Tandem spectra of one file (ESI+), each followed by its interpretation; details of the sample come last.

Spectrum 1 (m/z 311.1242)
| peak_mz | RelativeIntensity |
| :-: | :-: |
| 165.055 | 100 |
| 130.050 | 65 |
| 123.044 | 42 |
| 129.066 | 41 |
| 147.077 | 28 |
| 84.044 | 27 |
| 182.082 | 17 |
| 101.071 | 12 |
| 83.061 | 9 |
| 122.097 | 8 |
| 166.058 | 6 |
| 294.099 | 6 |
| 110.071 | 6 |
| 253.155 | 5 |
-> C14H19N2O6+; most likely C14H18N2O6 as [M+H]+. No structure assigned. Likely class: Carboxylic acids and derivatives. Estimated probability 0.99. Retention time: 0.7 min.
Peaks: 294.099: C14H16NO6+ (NH3 lost); 182.082: C9H12NO3+; 165.055: C9H9O3+; 147.077: C5H11N2O3+; 130.050: C5H8NO3+; 129.066: C5H9N2O2+; 123.044: C7H7O2+; 122.097: C8H12N+; 101.071: C4H9N2O+; 84.044: C4H6NO+; 83.061: C4H7N2+
Structure candidates for C14H18N2O6 [M+H]+, most likely first: NC(=O)CCC(NC(=O)CCc1ccc(O)c(O)c1)C(=O)O (in silico), p=20%; other, p=80%

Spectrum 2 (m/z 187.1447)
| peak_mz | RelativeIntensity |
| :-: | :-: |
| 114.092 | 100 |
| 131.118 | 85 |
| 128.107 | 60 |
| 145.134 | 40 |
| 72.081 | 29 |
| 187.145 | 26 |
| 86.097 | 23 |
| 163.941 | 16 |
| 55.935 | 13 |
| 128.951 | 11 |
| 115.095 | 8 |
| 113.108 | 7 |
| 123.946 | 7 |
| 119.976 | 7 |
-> C9H19N2O2+; most likely C9H18N2O2 as [M+H]+. No structure assigned. Likely class: Carboxylic acids and derivatives. Estimated probability 0.98. Retention time: 0.7 min.
Peaks: 187.145: precursor; 145.134: C7H17N2O+ (C2H2O lost); 131.118: C6H15N2O+ (C3H4O lost); 128.107: C7H14NO+ (C2H5NO lost); 114.092: C6H12NO+ (C3H7NO lost); 113.108: C6H13N2+ (C3H6O2 lost); 86.097: C5H12N+; 72.081: C4H10N+
Structure candidates for C9H18N2O2 [M+H]+, most likely first: N-(4-acetamidobutyl)propanamide, CCC(=O)NCCCCNC(C)=O (in silico), p=23%; other, p=77%

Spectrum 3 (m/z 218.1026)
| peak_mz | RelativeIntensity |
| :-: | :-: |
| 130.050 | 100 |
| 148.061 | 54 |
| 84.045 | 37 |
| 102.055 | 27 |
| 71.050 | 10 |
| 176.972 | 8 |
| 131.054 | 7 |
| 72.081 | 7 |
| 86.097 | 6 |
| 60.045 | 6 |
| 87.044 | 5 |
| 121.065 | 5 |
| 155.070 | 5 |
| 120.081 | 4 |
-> C9H16NO5+; most likely C9H15NO5 as [M+H]+. No structure assigned. Likely class: Carboxylic acids and derivatives. Estimated probability 0.96. Retention time: 0.7 min.
Peaks: 155.070: C8H11O3+ (CH5NO2 lost); 148.061: C5H10NO4+ (C4H6O lost); 130.050: C5H8NO3+ (C4H8O2 lost); 121.065: C8H9O+ (CH7NO4 lost); 120.081: C8H10N+ (CH6O5 lost); 102.055: C4H8NO2+; 87.044: C4H7O2+; 86.097: C5H12N+; 84.045: C4H6NO+; 72.081: C4H10N+; 71.050: C4H7O+; 60.045: C2H6NO+
Structure candidates for C9H15NO5 [M+H]+, most likely first: 2-(butanoylamino)pentanedioic acid, CCCC(=O)NC(CCC(=O)O)C(=O)O, p=42%; other, p=58%

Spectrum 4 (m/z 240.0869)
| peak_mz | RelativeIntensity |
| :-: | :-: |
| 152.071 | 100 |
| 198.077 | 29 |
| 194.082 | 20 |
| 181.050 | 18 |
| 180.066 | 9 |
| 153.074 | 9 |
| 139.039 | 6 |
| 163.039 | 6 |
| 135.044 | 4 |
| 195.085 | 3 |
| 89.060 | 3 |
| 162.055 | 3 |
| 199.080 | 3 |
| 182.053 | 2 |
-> N-Acetyl-3-hydroxy-L-tyrosine, C11H13NO5, [M+H]+, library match (level 2). SMILES CC(=O)NC(Cc1ccc(O)c(O)c1)C(=O)O. Compound class: Organic acids and derivatives > Carboxylic acids and derivatives. Retention time: 0.8 min.
Peaks: 198.077: C9H12NO4+ (C2H2O lost); 194.082: C10H12NO3+ (CH2O2 lost); 181.050: C9H9O4+ from *C(Cc1ccc(O)c(O)c1)C(=O)O; 180.066: C9H10NO3+ (C2H4O2 lost); 163.039: C9H7O3+ (C2H7NO2 lost); 162.055: C9H8NO2+ (C2H6O3 lost); 152.071: C8H10NO2+ (C3H4O3 lost); 139.039: C7H7O3+; 135.044: C8H7O2+

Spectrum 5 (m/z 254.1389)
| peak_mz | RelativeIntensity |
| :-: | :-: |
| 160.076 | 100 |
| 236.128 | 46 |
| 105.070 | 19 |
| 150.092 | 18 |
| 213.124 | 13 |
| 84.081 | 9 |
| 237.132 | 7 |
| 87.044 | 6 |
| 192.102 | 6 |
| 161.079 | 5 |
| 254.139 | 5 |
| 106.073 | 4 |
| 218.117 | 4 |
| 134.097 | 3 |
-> C13H20NO4+; most likely C13H19NO4 as [M+H]+. No structure assigned. Estimated probability 0.87. Retention time: 0.9 min.
Peaks: 254.139: precursor; 236.128: C13H18NO3+ (H2O lost); 192.102: C11H14NO2+ (C2H6O2 lost); 160.076: C10H10NO+ (C3H10O3 lost); 150.092: C9H12NO+; 105.070: C8H9+; 87.044: C4H7O2+; 84.081: C5H10N+

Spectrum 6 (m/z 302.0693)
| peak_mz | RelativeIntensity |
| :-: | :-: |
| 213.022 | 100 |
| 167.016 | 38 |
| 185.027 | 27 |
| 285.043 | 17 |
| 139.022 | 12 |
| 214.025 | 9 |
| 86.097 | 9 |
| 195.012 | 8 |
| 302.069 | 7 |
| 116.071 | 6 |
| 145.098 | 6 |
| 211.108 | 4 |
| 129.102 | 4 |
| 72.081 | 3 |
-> Ion formula C12H16NO6S+; adduct and structure open. Likely class: Carboxylic acids and derivatives. Estimated probability 0.98. Retention time: 1.0 min.
Peaks: 302.069: precursor; 285.043: C12H13O6S+ (NH3 lost); 213.022: C9H9O4S+ (C3H7NO2 lost); 195.012: C9H7O3S+; 185.027: C8H9O3S+; 167.016: C8H7O2S+; 139.022: C7H7OS+; 116.071: C5H10NO2+; 86.097: C5H12N+

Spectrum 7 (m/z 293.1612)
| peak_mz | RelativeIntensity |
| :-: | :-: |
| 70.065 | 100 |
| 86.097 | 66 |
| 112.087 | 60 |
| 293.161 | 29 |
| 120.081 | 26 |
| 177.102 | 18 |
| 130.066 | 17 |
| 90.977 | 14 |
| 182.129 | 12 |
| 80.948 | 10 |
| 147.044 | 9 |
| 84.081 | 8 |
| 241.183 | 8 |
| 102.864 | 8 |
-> Ion formula C14H21N4O3+; adduct and structure open. Another ion of the same compound would help confirm this. Estimated probability 0.94. Retention time: 1.0 min.
Peaks: 293.161: precursor; 182.129: C9H16N3O+; 177.102: C10H13N2O+; 147.044: C9H7O2+; 130.066: C9H8N+; 120.081: C8H10N+; 112.087: C5H10N3+; 86.097: C5H12N+; 84.081: C5H10N+; 70.065: C4H8N+

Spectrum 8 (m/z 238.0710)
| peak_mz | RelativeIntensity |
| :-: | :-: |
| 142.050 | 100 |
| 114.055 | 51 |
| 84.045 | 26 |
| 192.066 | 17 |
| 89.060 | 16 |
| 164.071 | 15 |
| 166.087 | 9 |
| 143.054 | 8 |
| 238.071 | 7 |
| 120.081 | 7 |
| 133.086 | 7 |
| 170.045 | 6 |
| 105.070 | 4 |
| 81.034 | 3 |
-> Ion formula C11H12NO5+; adduct and structure open. Likely class: Carboxylic acids and derivatives. May be an in-source fragment. Estimated probability 1.00. Retention time: 1.0 min.
Peaks: 238.071: precursor; 192.066: C10H10NO3+ (CH2O2 lost); 170.045: C7H8NO4+ (C4H4O lost); 166.087: C9H12NO2+ (C2O3 lost); 164.071: C9H10NO2+ (C2H2O3 lost); 142.050: C6H8NO3+ (C5H4O2 lost); 120.081: C8H10N+; 114.055: C5H8NO2+; 105.070: C8H9+; 84.045: C4H6NO+

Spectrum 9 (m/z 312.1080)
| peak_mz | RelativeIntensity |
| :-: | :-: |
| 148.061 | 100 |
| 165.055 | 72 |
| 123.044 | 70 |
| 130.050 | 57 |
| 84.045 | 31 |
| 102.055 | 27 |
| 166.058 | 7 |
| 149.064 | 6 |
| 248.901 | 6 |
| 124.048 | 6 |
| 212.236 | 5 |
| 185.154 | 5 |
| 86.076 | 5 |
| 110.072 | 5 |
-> C14H18NO7+; most likely C14H17NO7 as [M+H]+. No structure assigned. Likely class: Carboxylic acids and derivatives. Estimated probability 0.98. Retention time: 1.1 min.
Peaks: 165.055: C9H9O3+; 148.061: C5H10NO4+; 130.050: C5H8NO3+; 123.044: C7H7O2+; 102.055: C4H8NO2+; 84.045: C4H6NO+
Structure candidates for C14H17NO7 [M+H]+, most likely first: 2-[3-(3,4-dihydroxyphenyl)propanoylamino]pentanedioic acid, O=C(O)CCC(NC(=O)CCc1ccc(O)c(O)c1)C(=O)O (in silico), p=18%; other, p=82%

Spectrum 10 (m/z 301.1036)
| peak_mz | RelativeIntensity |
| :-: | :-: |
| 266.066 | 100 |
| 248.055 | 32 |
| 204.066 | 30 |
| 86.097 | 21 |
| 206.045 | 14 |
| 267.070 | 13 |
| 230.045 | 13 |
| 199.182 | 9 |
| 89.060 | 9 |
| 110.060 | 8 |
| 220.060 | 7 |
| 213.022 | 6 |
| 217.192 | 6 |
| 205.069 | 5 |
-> C12H17N2O7+; most likely C12H13NO7 as [M+NH4]+. No structure assigned. Estimated probability 0.95. Retention time: 1.2 min.
Peaks: 266.066: C12H12NO6+ (H2O + NH3 lost); 248.055: C12H10NO5+ (2 H2O + NH3 lost); 230.045: C12H8NO4+ (H9NO3 lost); 220.060: C11H10NO4+ (CH7NO3 lost); 206.045: C10H8NO4+ (C2H9NO3 lost); 204.066: C11H10NO3+ (CH7NO4 lost); 110.060: C6H8NO+; 89.060: C4H9O2+; 86.097: C5H12N+
Structure candidates for C12H13NO7 [M+NH4]+, most likely first: O=C(O)CCC(Nc1c(O)cccc1C(=O)O)C(=O)O, p=35%; O=C(O)CCC(Nc1cc(C(=O)O)ccc1O)C(=O)O, p=28%; other, p=37%

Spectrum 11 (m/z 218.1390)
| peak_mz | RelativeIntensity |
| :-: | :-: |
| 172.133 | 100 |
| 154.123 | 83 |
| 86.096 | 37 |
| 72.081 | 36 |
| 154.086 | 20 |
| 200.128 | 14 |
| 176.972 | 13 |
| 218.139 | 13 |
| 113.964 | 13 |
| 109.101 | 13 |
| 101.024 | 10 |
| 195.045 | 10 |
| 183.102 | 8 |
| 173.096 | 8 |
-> Ion formula C10H20NO4+; adduct and structure open. Likely class: Carboxylic acids and derivatives. Estimated probability 1.00. Retention time: 1.2 min.
Peaks: 218.139: precursor; 200.128: C10H18NO3+ (H2O lost); 183.102: C10H15O3+ (H2O + NH3 lost); 172.133: C9H18NO2+ (CH2O2 lost); 154.123: C9H16NO+ (CH2O2 + H2O lost); 154.086: C8H12NO2+ (C2H8O2 lost); 109.101: C8H13+; 101.024: C4H5O3+; 86.096: C5H12N+; 72.081: C4H10N+

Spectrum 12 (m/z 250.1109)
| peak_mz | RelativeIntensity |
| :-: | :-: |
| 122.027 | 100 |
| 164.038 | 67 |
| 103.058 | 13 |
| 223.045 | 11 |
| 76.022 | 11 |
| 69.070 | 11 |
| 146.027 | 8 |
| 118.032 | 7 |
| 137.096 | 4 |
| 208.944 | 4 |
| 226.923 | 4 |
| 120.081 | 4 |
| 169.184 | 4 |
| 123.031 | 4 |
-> C10H20NO4S+; most likely C10H19NO4S as [M+H]+. No structure assigned. Likely class: Carboxylic acids and derivatives. Estimated probability 0.94. Retention time: 1.8 min.
Peaks: 164.038: C5H10NO3S+ (C5H10O lost); 146.027: C5H8NO2S+; 137.096: C9H13O+; 122.027: C3H8NO2S+; 118.032: C4H8NOS+; 103.058: C5H11S+; 76.022: C2H6NS+; 69.070: C5H9+
Structure candidates for C10H19NO4S [M+H]+, most likely first: N-acetylfelinine*, CC(=O)NC(CSC(C)(C)CCO)C(=O)O, p=17%; CC(=O)NC(CSCCC(C)(C)O)C(=O)O, p=4%; other, p=79%

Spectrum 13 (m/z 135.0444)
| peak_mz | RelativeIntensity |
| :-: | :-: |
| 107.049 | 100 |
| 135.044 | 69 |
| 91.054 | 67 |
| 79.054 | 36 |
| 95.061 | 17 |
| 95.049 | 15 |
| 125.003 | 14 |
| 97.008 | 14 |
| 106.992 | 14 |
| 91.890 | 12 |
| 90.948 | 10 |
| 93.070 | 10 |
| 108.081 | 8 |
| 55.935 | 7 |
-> Ion formula C8H7O2+; adduct and structure open. Estimated probability 1.00. Retention time: 1.8 min.
Peaks: 135.044: precursor; 107.049: C7H7O+ (CO lost); 91.054: C7H7+ (CO2 lost); 79.054: C6H7+ (C2O2 lost)
Structure candidates, most likely first: Phthalide, O=C1OCc2ccccc21 as [M+H]+, p=20%; Mandelic acid, O=C(O)C(O)c1ccccc1 as [M+H-H2O]+, p=13%; 4-(Hydroxymethyl)benzoic acid, O=C(O)c1ccc(CO)cc1 as [M+H-H2O]+, p=3%; other, p=64%

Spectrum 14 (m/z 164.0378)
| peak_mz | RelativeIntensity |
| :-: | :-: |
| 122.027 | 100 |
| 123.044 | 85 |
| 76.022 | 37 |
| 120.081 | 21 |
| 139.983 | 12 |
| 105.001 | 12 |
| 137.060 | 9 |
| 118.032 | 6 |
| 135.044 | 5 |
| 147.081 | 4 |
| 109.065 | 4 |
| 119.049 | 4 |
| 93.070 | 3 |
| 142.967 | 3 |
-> C5H10NO3S+; most likely C5H9NO3S as [M+H]+. No structure assigned. Likely class: Carboxylic acids and derivatives. Estimated probability 0.93. Retention time: 1.9 min.
Peaks: 122.027: C3H8NO2S+ (C2H2O lost); 118.032: C4H8NOS+ (CH2O2 lost); 105.001: C3H5O2S+ (C2H5NO lost); 76.022: C2H6NS+ (C3H4O3 lost)
Structure candidates for C5H9NO3S [M+H]+, most likely first: N-acetyl-l-cysteine, CC(=O)NC(CS)C(=O)O, p=43%; S-Acetyl-Cysteine, CC(=O)SCC(N)C(=O)O, p=5%; other, p=52%

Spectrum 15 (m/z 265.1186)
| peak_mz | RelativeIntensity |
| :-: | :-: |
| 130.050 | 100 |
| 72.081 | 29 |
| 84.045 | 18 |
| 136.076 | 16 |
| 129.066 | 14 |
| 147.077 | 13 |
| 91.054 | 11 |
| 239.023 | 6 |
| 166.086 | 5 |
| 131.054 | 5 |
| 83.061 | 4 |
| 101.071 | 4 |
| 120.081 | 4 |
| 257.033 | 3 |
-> [M+H]+ of Phenylacetylglutamine (C13H16N2O4); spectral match. NC(=O)CCC(NC(=O)Cc1ccccc1)C(=O)O. Belongs to Organic acids and derivatives / Carboxylic acids and derivatives. Retention time: 2.0 min.
Peaks: 147.077: C5H11N2O3+ from *NC(CCC(N)=O)C(=O)O; 136.076: C8H10NO+ from *NC(=O)Cc1ccccc1; 130.050: C5H8NO3+ from *C(CCC(N)=O)C(=O)O; 129.066: C5H9N2O2+; 101.071: C4H9N2O+; 91.054: C7H7+ benzyl/tropylium; 84.045: C4H6NO+; 83.061: C4H7N2+

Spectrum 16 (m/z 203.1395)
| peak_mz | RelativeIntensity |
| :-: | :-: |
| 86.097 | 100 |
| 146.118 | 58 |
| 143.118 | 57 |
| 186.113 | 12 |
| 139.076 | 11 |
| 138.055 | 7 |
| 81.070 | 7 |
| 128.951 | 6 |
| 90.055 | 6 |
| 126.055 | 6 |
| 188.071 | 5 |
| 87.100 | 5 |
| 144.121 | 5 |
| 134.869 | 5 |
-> Ion formula C9H19N2O3+; adduct and structure open. Likely class: Carboxylic acids and derivatives. Estimated probability 1.00. Retention time: 2.0 min.
Peaks: 186.113: C9H16NO3+ (NH3 lost); 146.118: C7H16NO2+ (C2H3NO lost); 143.118: C7H15N2O+ (C2H4O2 lost); 139.076: C8H11O2+ (CH8N2O lost); 126.055: C6H8NO2+ (C3H11NO lost); 90.055: C3H8NO2+; 86.097: C5H12N+; 81.070: C6H9+

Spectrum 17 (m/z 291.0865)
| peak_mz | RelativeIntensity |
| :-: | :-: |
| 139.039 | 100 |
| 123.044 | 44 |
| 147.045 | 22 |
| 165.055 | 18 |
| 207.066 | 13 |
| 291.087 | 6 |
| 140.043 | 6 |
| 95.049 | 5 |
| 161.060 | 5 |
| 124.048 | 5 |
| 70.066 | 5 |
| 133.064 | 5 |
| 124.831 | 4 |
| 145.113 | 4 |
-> epicatechin, C15H14O6, [M+H]+, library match (level 2). SMILES Oc1cc(O)c2c(c1)OC(c1ccc(O)c(O)c1)C(O)C2 Ambiguous: 3`,4,4`,5,7-Pentahydroxyflavan (Oc1cc(O)c2c(c1)OC(c1ccc(O)c(O)c1)CC2O) fits too. Compound class: Phenylpropanoids and polyketides / Flavonoids. Retention time: 2.0 min.
Peaks: 291.087: precursor; 207.066: C11H11O4+ (C4H4O2 lost); 165.055: C9H9O3+; 161.060: C10H9O2+; 147.045: C9H7O2+; 139.039: C7H7O3+; 123.044: C7H7O2+; 95.049: C6H7O+

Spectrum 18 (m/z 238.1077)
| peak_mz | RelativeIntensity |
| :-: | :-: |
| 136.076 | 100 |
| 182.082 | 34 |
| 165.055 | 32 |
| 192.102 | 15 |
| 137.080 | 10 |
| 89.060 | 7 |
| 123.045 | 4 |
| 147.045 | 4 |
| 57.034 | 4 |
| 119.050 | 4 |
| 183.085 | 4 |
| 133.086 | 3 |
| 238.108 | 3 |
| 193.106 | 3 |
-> C12H15NO4, [M+H]+, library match (level 2). SMILES c1cc(O)ccc1CC(NC(=O)CC)C(=O)O. Retention time: 2.1 min.
Peaks: 238.108: precursor; 192.102: C11H14NO2+ (CH2O2 lost); 182.082: C9H12NO3+ from *NC(Cc1ccc(O)cc1)C(=O)O; 165.055: C9H9O3+ from *C(Cc1ccc(O)cc1)C(=O)O; 147.045: C9H7O2+ (C3H9NO2 lost); 136.076: C8H10NO+ tyrosine immonium; 133.086: C6H13O3+; 123.045: C7H7O2+; 119.050: C8H7O+; 89.060: C4H9O2+; 57.034: C3H5O+

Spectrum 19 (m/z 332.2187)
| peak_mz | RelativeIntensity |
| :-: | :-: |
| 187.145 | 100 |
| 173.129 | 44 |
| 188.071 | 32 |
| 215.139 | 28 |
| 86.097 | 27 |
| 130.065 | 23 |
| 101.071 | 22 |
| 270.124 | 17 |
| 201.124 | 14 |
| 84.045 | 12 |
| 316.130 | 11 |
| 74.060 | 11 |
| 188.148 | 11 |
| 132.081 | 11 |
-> C15H30N3O5+; most likely C15H29N3O5 as [M+H]+. No structure assigned. Estimated probability 0.99. Retention time: 2.1 min.
Peaks: 215.139: C10H19N2O3+; 201.124: C9H17N2O3+; 187.145: C9H19N2O2+; 173.129: C8H17N2O2+; 132.081: C9H10N+; 130.065: C9H8N+; 101.071: C4H9N2O+; 86.097: C5H12N+; 84.045: C4H6NO+; 74.060: C3H8NO+

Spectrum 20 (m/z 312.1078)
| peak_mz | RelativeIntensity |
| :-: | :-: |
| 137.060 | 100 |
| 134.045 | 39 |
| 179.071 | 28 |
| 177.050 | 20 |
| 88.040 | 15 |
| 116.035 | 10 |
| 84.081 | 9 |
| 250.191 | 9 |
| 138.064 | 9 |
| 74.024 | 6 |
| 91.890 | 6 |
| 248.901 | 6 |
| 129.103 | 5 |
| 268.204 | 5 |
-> C14H18NO7+; most likely C14H17NO7 as [M+H]+. No structure assigned. Likely class: Carboxylic acids and derivatives. Estimated probability 0.96. Retention time: 2.1 min.
Peaks: 179.071: C10H11O3+; 137.060: C8H9O2+; 134.045: C4H8NO4+; 116.035: C4H6NO3+; 88.040: C3H6NO2+; 84.081: C5H10N+; 74.024: C2H4NO2+
Structure candidates for C14H17NO7 [M+H]+, most likely first: COc1cc(CCC(=O)NC(CC(=O)O)C(=O)O)ccc1O (in silico), p=17%; other, p=83%

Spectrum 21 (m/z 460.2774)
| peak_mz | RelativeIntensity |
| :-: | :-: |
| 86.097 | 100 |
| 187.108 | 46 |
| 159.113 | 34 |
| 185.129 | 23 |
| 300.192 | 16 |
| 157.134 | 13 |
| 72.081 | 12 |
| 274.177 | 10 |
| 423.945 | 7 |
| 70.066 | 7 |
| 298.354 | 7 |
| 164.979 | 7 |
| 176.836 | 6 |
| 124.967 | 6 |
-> C20H38N5O7+; most likely C20H37N5O7 as [M+H]+. No structure assigned. Likely class: Carboxylic acids and derivatives. Estimated probability 0.94. Retention time: 2.1 min.
Peaks: 300.192: C14H26N3O4+; 274.177: C12H24N3O4+; 187.108: C8H15N2O3+; 185.129: C9H17N2O2+; 164.979: C2HN2O7+; 159.113: C7H15N2O2+; 157.134: C8H17N2O+; 86.097: C5H12N+; 72.081: C4H10N+; 70.066: C4H8N+
Structure candidates for C20H37N5O7 [M+H]+, most likely first: CCC(C)C(NC(=O)C(NC(=O)C(N)CO)C(C)C)C(=O)NC(C)C(=O)NC(C)C(=O)O (in silico), p=11%; other, p=89%

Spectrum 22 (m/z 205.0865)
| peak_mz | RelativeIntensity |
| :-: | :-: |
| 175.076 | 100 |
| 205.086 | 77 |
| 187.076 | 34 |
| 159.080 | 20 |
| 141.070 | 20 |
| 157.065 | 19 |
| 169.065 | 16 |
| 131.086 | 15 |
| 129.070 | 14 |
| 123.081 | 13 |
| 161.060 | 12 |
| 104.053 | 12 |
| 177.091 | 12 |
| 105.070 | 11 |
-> Ion formula C12H13O3+; adduct and structure open. Estimated probability 1.00. Retention time: 2.2 min.
Peaks: 205.086: precursor; 187.076: C12H11O2+ (H2O lost); 177.091: C11H13O2+ (CO lost); 175.076: C11H11O2+ (CH2O lost); 169.065: C12H9O+ (2 H2O lost); 161.060: C10H9O2+ (C2H4O lost); 159.080: C11H11O+ (CH2O2 lost); 157.065: C11H9O+ (CH4O2 lost); 141.070: C11H9+ (CH2O2 + H2O lost); 131.086: C10H11+ (C2H2O3 lost); 129.070: C10H9+ (C2H4O3 lost); 123.081: C8H11O+ (C4H2O2 lost); 105.070: C8H9+

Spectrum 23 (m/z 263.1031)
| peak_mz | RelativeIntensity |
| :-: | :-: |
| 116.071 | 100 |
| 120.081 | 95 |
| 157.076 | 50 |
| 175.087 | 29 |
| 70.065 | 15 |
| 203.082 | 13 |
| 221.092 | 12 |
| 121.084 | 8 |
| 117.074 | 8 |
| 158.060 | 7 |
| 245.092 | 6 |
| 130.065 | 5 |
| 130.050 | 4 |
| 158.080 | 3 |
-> C13H15N2O4+; most likely C13H14N2O4 as [M+H]+. No structure assigned. Estimated probability 0.71. Retention time: 2.2 min.
Peaks: 245.092: C13H13N2O3+ (H2O lost); 221.092: C11H13N2O3+ (C2H2O lost); 203.082: C11H11N2O2+ (C2H4O2 lost); 175.087: C10H11N2O+ (C3H4O3 lost); 158.060: C10H8NO+; 157.076: C10H9N2+; 130.065: C9H8N+; 130.050: C5H8NO3+; 120.081: C8H10N+; 116.071: C5H10NO2+; 70.065: C4H8N+
Structure candidates for C13H14N2O4 [M+H]+, most likely first: CC(=O)N1C(C(=O)O)CC2(O)c3ccccc3NC12, p=16%; other, p=84%

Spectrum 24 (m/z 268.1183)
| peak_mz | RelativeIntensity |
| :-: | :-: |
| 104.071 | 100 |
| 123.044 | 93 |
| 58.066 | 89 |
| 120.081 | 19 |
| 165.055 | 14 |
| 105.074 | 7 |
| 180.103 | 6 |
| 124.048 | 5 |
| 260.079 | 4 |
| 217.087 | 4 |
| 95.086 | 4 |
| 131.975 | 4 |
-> Ion formula C13H18NO5+; adduct and structure open. Likely class: Carboxylic acids and derivatives. Estimated probability 0.93. Retention time: 2.3 min.
Peaks: 180.103: C10H14NO2+ (C3H4O3 lost); 165.055: C9H9O3+; 123.044: C7H7O2+; 120.081: C8H10N+; 104.071: C4H10NO2+; 58.066: C3H8N+

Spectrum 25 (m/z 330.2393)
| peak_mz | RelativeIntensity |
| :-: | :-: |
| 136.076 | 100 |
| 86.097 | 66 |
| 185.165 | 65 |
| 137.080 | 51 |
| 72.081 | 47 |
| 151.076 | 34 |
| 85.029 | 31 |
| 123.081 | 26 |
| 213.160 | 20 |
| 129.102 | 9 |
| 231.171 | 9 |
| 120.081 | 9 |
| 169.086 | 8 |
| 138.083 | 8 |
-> C16H32N3O4+; most likely C16H31N3O4 as [M+H]+. No structure assigned. Estimated probability 0.97. Retention time: 2.4 min.
Peaks: 231.171: C11H23N2O3+ (C5H9NO lost); 213.160: C11H21N2O2+; 185.165: C10H21N2O+; 169.086: C9H13O3+; 151.076: C9H11O2+; 136.076: C8H10NO+; 129.102: C6H13N2O+; 123.081: C8H11O+; 120.081: C8H10N+; 86.097: C5H12N+; 85.029: C4H5O2+; 72.081: C4H10N+
Structure candidates for C16H31N3O4 [M+H]+, most likely first: Ile-Val-Val, CCC(C)C(N)C(=O)NC(C(=O)NC(C(=O)O)C(C)C)C(C)C, p=5%; Leu-Val-Val, CC(C)CC(N)C(=O)NC(C(=O)NC(C(=O)O)C(C)C)C(C)C, p=5%; other, p=90%

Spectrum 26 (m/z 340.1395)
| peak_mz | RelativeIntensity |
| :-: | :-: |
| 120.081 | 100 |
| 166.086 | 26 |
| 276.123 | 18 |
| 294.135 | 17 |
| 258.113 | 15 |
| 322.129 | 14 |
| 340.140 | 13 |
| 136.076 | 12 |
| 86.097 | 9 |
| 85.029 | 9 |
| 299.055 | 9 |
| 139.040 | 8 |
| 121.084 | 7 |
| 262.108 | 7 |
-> C16H22NO7+; most likely C16H21NO7 as [M+H]+. No structure assigned. Estimated probability 0.99. Retention time: 2.4 min.
Peaks: 340.140: precursor; 322.129: C16H20NO6+ (H2O lost); 294.135: C15H20NO5+ (CH2O2 lost); 276.123: C15H18NO4+ (CH2O2 + H2O lost); 262.108: C14H16NO4+ (C2H6O3 lost); 258.113: C15H16NO3+ (CH6O4 lost); 166.086: C9H12NO2+; 139.040: C7H7O3+; 136.076: C8H10NO+; 120.081: C8H10N+; 86.097: C5H12N+; 85.029: C4H5O2+
Structure candidates for C16H21NO7 [M+H]+, most likely first: O=C(O)C(Cc1ccccc1)NC(=O)C1(O)CC(O)C(O)C(O)C1 (in silico), p=19%; other, p=81%

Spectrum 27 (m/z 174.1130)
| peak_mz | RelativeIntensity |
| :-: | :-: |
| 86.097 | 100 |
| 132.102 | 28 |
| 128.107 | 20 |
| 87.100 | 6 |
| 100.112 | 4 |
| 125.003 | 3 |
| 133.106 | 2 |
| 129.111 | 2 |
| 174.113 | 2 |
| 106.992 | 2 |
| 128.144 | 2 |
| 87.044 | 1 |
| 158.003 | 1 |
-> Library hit: N-acetyl-l-leucine; C8H15NO3; [M+H]+; CC(=O)NC(CC(C)C)C(=O)O. No standard was run, so an isomer is possible. (Carboxylic acids and derivatives). Retention time: 2.4 min.
Peaks: 174.113: precursor; 132.102: C6H14NO2+ (C2H2O lost); 128.107: C7H14NO+ (CH2O2 lost); 86.097: C5H12N+ (C3H4O3 lost)

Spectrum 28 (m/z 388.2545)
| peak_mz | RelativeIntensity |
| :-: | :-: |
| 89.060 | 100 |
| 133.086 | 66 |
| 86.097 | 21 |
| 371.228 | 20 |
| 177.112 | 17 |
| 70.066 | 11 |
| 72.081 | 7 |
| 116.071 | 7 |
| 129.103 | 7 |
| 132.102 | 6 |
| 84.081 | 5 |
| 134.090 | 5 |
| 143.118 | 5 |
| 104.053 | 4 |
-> Ion formula C16H38NO9+; adduct and structure open. Likely class: Organooxygen compounds. Estimated probability 0.99. Retention time: 2.4 min.
Peaks: 371.228: C16H35O9+ (NH3 lost); 177.112: C8H17O4+; 133.086: C6H13O3+; 89.060: C4H9O2+

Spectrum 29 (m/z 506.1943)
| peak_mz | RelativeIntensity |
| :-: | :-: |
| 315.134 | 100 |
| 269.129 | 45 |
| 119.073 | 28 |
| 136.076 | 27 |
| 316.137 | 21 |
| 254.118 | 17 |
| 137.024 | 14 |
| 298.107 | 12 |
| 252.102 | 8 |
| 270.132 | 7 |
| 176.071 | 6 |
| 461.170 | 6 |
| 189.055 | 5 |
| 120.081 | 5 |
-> C27H28N3O7+; most likely C27H27N3O7 as [M+H]+. No structure assigned. Likely class: Carboxylic acids and derivatives. Estimated probability 0.97. Retention time: 2.4 min.
Peaks: 461.170: C26H25N2O6+ (CH3NO lost); 315.134: C17H19N2O4+; 298.107: C17H16NO4+; 269.129: C16H17N2O2+; 254.118: C16H16NO2+; 252.102: C16H14NO2+; 189.055: C11H9O3+; 176.071: C10H10NO2+; 137.024: C7H5O3+; 136.076: C8H10NO+; 120.081: C8H10N+; 119.073: C8H9N+•
Structure candidates for C27H27N3O7 [M+H]+, most likely first: NC1Cc2ccc(O)c(c2)Oc2ccc(cc2)CC(C(=O)O)NC(=O)C(Cc2ccc(O)cc2)NC1=O (in silico), p=14%; NC1Cc2ccc(cc2)Oc2cc(ccc2O)CC(C(=O)O)N=C(O)C(Cc2ccc(O)cc2)N=C1O (in silico), p=3%; other, p=83%

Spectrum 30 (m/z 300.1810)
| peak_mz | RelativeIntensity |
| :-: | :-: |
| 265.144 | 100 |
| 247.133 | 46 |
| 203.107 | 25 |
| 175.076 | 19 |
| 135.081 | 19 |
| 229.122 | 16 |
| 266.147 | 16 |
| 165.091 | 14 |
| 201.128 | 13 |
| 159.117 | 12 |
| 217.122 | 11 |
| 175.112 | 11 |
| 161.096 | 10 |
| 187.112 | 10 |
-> C15H26NO5+; most likely C15H22O5 as [M+NH4]+. No structure assigned. Estimated probability 0.99. Retention time: 2.4 min.
Peaks: 265.144: C15H21O4+ (H2O + NH3 lost); 247.133: C15H19O3+ (2 H2O + NH3 lost); 229.122: C15H17O2+ (H9NO3 lost); 217.122: C14H17O2+ (CH9NO3 lost); 203.107: C13H15O2+ (C2H11NO3 lost); 201.128: C14H17O+ (CH9NO4 lost); 187.112: C13H15O+; 175.112: C12H15O+; 165.091: C10H13O2+; 161.096: C11H13O+; 159.117: C12H15+; 135.081: C9H11O+

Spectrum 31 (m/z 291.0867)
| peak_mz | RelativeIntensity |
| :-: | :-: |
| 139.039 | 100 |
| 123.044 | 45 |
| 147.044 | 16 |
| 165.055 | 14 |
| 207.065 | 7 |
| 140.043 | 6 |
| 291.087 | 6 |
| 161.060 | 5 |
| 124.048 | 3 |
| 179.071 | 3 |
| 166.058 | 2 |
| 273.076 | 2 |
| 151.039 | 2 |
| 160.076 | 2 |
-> [M+H]+ of epicatechin (C15H14O6); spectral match. Oc1cc(O)c2c(c1)OC(c1ccc(O)c(O)c1)C(O)C2 The spectrum does not separate it from 3`,4,4`,5,7-Pentahydroxyflavan (Oc1cc(O)c2c(c1)OC(c1ccc(O)c(O)c1)CC2O). (Phenylpropanoids and polyketides > Flavonoids). Retention time: 2.4 min.
Peaks: 291.087: precursor; 207.065: C11H11O4+ (C4H4O2 lost); 179.071: C10H11O3+; 165.055: C9H9O3+; 161.060: C10H9O2+; 151.039: C8H7O3+; 147.044: C9H7O2+; 139.039: C7H7O3+; 123.044: C7H7O2+

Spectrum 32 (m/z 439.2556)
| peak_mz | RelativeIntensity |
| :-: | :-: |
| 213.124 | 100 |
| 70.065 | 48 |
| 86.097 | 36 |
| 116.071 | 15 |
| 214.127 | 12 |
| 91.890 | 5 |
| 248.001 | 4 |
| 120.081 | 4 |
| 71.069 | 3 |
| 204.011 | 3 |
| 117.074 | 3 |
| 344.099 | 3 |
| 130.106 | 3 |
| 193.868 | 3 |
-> C21H35N4O6+; most likely C21H34N4O6 as [M+H]+. No structure assigned. Likely class: Polypeptides. Estimated probability 0.98. Retention time: 2.4 min.
Peaks: 213.124: C10H17N2O3+; 116.071: C5H10NO2+; 86.097: C5H12N+; 70.065: C4H8N+

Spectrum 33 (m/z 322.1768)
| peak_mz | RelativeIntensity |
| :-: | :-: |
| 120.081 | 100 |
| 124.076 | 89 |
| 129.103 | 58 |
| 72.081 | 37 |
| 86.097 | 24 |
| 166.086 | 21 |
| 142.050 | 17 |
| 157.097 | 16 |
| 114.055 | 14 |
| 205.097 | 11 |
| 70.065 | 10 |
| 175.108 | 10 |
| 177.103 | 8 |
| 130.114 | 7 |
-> C16H24N3O4+; most likely C16H23N3O4 as [M+H]+. No structure assigned. Estimated probability 0.94. Retention time: 2.5 min.
Peaks: 205.097: C11H13N2O2+; 177.103: C10H13N2O+; 175.108: C7H15N2O3+; 166.086: C9H12NO2+; 157.097: C7H13N2O2+; 142.050: C6H8NO3+; 129.103: C6H13N2O+; 124.076: C7H10NO+; 120.081: C8H10N+; 114.055: C5H8NO2+; 86.097: C5H12N+; 72.081: C4H10N+; 70.065: C4H8N+

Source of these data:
Species: Homo sapiens
Instrument: Q Exactive
Study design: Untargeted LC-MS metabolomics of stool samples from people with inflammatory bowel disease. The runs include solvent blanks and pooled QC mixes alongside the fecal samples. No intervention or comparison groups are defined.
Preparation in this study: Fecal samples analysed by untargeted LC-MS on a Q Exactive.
Material: feces
Clinical group: inflammatory bowel disease
Dataset: IBD Stool Samples Metabolomics
MassIVE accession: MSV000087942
